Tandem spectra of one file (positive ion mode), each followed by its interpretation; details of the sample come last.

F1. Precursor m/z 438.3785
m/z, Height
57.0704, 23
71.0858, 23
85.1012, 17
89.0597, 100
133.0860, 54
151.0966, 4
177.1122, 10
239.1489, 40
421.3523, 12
Likely formula C23H48O6 ([M+NH4]+, ion C23H52NO6+). tR 311 s.
Fragment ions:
421.3523 C23H49O6+ (loss of NH3)
239.1489 C10H23O6+
151.0966 C6H15O4+
85.1012 C6H13+
71.0858 C5H11+
57.0704 C4H9+
Possible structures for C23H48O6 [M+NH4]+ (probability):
2-[2-[2-[2-(2-tridecoxyethoxy)ethoxy]ethoxy]ethoxy]ethanol, CCCCCCCCCCCCCOCCOCCOCCOCCOCCO, p=0.30
other, p=0.70

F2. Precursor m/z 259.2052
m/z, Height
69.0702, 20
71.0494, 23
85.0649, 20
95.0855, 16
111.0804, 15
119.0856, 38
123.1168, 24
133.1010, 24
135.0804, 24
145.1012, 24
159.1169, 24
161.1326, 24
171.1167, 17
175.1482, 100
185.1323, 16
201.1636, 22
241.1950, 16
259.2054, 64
Composition C18H27O+; not identified further. tR 312 s.
Fragment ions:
259.2054 C18H27O+ (precursor)
241.1950 C18H25+ (loss of H2O)
201.1636 C15H21+ (loss of C3H6O)
185.1323 C14H17+ (loss of C4H10O)
175.1482 C13H19+ (loss of C5H8O)
171.1167 C13H15+ (loss of C5H12O)
161.1326 C12H17+ (loss of C6H10O)
159.1169 C12H15+
145.1012 C11H13+
135.0804 C9H11O+
133.1010 C10H13+
123.1168 C9H15+
119.0856 C9H11+
111.0804 C7H11O+
95.0855 C7H11+
85.0649 C5H9O+
71.0494 C4H7O+
69.0702 C5H9+

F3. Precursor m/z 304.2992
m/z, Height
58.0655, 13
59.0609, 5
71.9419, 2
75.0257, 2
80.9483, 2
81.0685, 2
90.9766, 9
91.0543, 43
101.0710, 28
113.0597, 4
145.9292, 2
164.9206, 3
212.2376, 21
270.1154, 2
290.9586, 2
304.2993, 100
[M]+ of C21H38N: Benzododecinium, CCCCCCCCCCCC[N+](C)(C)Cc1ccccc1, or an isomer much like it. tR 316 s.
Fragment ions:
304.2993 C21H38N+ (precursor)
212.2376 C14H30N+ (loss of C7H8)
91.0543 C7H7+
58.0655 C3H8N+
Possible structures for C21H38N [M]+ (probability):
Benzododecinium, CCCCCCCCCCCC[N+](C)(C)Cc1ccccc1, p=0.97
other, p=0.03

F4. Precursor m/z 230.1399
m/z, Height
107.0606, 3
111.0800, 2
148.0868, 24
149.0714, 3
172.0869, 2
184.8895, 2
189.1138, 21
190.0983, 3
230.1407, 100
Composition C12H16N5+; not identified further. tR 317 s.
Fragment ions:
230.1407 C12H16N5+ (precursor)
189.1138 C10H13N4+ (loss of C2H3N)
172.0869 C10H10N3+ (loss of C2H6N2)
148.0868 C8H10N3+ (loss of C4H6N2)
107.0606 C6H7N2+

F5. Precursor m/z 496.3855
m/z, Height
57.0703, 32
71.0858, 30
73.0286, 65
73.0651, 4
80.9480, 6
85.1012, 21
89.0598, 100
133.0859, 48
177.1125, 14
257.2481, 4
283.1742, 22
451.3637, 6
Likely formula C25H50O8 ([M+NH4]+, ion C25H54NO8+). Likely class: Carboxylic acids and derivatives. tR 317 s.
Fragment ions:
451.3637 C24H51O7+ (loss of CH3NO)
283.1742 C12H27O7+
257.2481 C16H33O2+
177.1125 C8H17O4+
133.0859 C6H13O3+
89.0598 C4H9O2+
85.1012 C6H13+
73.0651 C4H9O+
73.0286 C3H5O2+
71.0858 C5H11+
57.0703 C4H9+
Possible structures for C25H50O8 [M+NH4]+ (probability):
CCCCCCCCCCCCOCCOCCOCCOCCOCCOCCOC=O (in silico), p=0.18
other, p=0.82

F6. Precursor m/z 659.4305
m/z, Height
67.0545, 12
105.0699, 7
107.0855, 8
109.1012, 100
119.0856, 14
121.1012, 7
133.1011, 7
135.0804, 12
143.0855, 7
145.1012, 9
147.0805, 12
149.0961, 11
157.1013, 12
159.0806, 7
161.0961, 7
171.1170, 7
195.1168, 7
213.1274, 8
[M+H]+ of Fucoxanthin (C42H58O6); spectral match. CC(=O)OC1CC(C)(C)C(=C=CC(C)=CC=CC(C)=CC=CC=C(C)C=CC=C(C)C(=O)CC23OC2(C)CC(O)CC3(C)C)C(C)(O)C1. tR 320 s.
Fragment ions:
213.1274 C15H17O+
195.1168 C15H15+
171.1170 C13H15+
161.0961 C11H13O+
159.0806 C11H11O+
157.1013 C12H13+
149.0961 C10H13O+
147.0805 C10H11O+
145.1012 C11H13+
143.0855 C11H11+
135.0804 C9H11O+
133.1011 C10H13+
121.1012 C9H13+
119.0856 C9H11+
109.1012 C8H13+
107.0855 C8H11+
105.0699 C8H9+
67.0545 C5H7+

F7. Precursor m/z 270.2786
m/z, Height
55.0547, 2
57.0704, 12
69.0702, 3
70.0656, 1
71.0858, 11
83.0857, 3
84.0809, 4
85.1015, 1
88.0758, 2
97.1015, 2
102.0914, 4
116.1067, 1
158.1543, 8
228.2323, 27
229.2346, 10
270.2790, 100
Likely formula C17H35NO ([M+H]+, ion C17H36NO+). tR 324 s.
Fragment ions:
270.2790 C17H36NO+ (precursor)
228.2323 C14H30NO+ (loss of C3H6)
158.1543 C9H20NO+
116.1067 C6H14NO+
102.0914 C5H12NO+
97.1015 C7H13+
88.0758 C4H10NO+
85.1015 C6H13+
84.0809 C5H10N+
83.0857 C6H11+
71.0858 C5H11+
70.0656 C4H8N+
69.0702 C5H9+
57.0704 C4H9+
55.0547 C4H7+

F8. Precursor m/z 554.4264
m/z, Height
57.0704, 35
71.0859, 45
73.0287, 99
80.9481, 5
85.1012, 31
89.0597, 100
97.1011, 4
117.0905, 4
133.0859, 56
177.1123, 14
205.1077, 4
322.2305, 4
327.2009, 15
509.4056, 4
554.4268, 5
Likely formula C28H56O9 ([M+NH4]+, ion C28H60NO9+). tR 329 s.
Fragment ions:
554.4268 C28H60NO9+ (precursor)
509.4056 C27H57O8+ (loss of CH3NO)
327.2009 C14H31O8+
205.1077 C9H17O5+
177.1123 C8H17O4+
133.0859 C6H13O3+
117.0905 C6H13O2+
97.1011 C7H13+
89.0597 C4H9O2+
85.1012 C6H13+
73.0287 C3H5O2+
71.0859 C5H11+
57.0704 C4H9+
Possible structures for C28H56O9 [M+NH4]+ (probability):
CCCCCCCCCCCCCC(=O)OCCOCCOCCOCCOCCOCCOCCO, p=0.25
other, p=0.75

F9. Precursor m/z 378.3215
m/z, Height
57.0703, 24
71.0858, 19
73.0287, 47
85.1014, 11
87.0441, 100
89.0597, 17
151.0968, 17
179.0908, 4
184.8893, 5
Composition C20H44NO5+; not identified further. tR 329 s.
Fragment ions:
179.0908 C7H15O5+
151.0968 C6H15O4+
87.0441 C4H7O2+
85.1014 C6H13+
73.0287 C3H5O2+
71.0858 C5H11+
57.0703 C4H9+

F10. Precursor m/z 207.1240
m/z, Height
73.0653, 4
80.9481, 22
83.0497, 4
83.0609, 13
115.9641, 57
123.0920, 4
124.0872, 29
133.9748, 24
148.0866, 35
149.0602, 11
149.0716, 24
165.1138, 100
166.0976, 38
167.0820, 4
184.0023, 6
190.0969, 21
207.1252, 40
Composition C10H15N4O+; not identified further. tR 329 s.
Fragment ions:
207.1252 C10H15N4O+ (precursor)
190.0969 C10H12N3O+ (loss of NH3)
166.0976 C8H12N3O+ (loss of C2H3N)
165.1138 C8H13N4+ (loss of C2H2O)
149.0716 C8H9N2O+ (loss of C2H6N2)
148.0866 C8H10N3+ (loss of C2H5NO)
124.0872 C6H10N3+ (loss of C4H5NO)
123.0920 C7H11N2+ (loss of C3H4N2O)
83.0609 C4H7N2+
83.0497 C5H7O+
73.0653 C4H9O+

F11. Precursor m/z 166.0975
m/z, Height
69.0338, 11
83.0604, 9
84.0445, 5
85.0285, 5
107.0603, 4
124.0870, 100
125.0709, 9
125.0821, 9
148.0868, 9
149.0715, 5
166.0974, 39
Composition C8H12N3O+; not identified further. tR 334 s.
Fragment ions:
166.0974 C8H12N3O+ (precursor)
149.0715 C8H9N2O+ (loss of NH3)
148.0868 C8H10N3+ (loss of H2O)
125.0709 C6H9N2O+ (loss of C2H3N)
124.0870 C6H10N3+ (loss of C2H2O)
107.0603 C6H7N2+ (loss of C2H5NO)
84.0445 C4H6NO+ (loss of C4H6N2)
83.0604 C4H7N2+ (loss of C4H5NO)
69.0338 C4H5O+ (loss of C4H7N3)

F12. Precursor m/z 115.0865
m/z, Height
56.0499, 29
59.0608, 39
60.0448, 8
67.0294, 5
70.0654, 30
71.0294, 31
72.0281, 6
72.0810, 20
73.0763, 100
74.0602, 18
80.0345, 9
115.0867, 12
Likely formula C5H10N2O ([M+H]+, ion C5H11N2O+). tR 335 s.
Fragment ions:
115.0867 C5H11N2O+ (precursor)
74.0602 C3H8NO+ (loss of C2H3N)
73.0763 C3H9N2+ (loss of C2H2O)
72.0810 C4H10N+ (loss of HNCO)
70.0654 C4H8N+ (loss of CH3NO)
67.0294 C3H3N2+ (loss of C2H8O)
60.0448 C2H6NO+ (loss of C3H5N)
59.0608 C2H7N2+ (loss of C3H4O)
56.0499 C3H6N+ (loss of C2H5NO)
Possible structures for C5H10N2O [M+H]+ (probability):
N-(1-aminopropylidene)acetamide, CCC(N)=NC(C)=O, p=0.12
N-ethanimidoyl-N-methylacetamide, CC(=N)N(C)C(C)=O, p=0.05
other, p=0.83

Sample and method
Source given for the study: environmental samples
Acquired on: Q Exactive
Study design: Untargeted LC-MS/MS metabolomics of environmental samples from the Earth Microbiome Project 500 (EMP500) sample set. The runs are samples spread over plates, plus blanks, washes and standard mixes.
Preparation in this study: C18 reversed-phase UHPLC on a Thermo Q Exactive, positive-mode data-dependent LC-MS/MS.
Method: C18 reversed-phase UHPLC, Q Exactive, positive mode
Project: EMP 500 Metabolomics
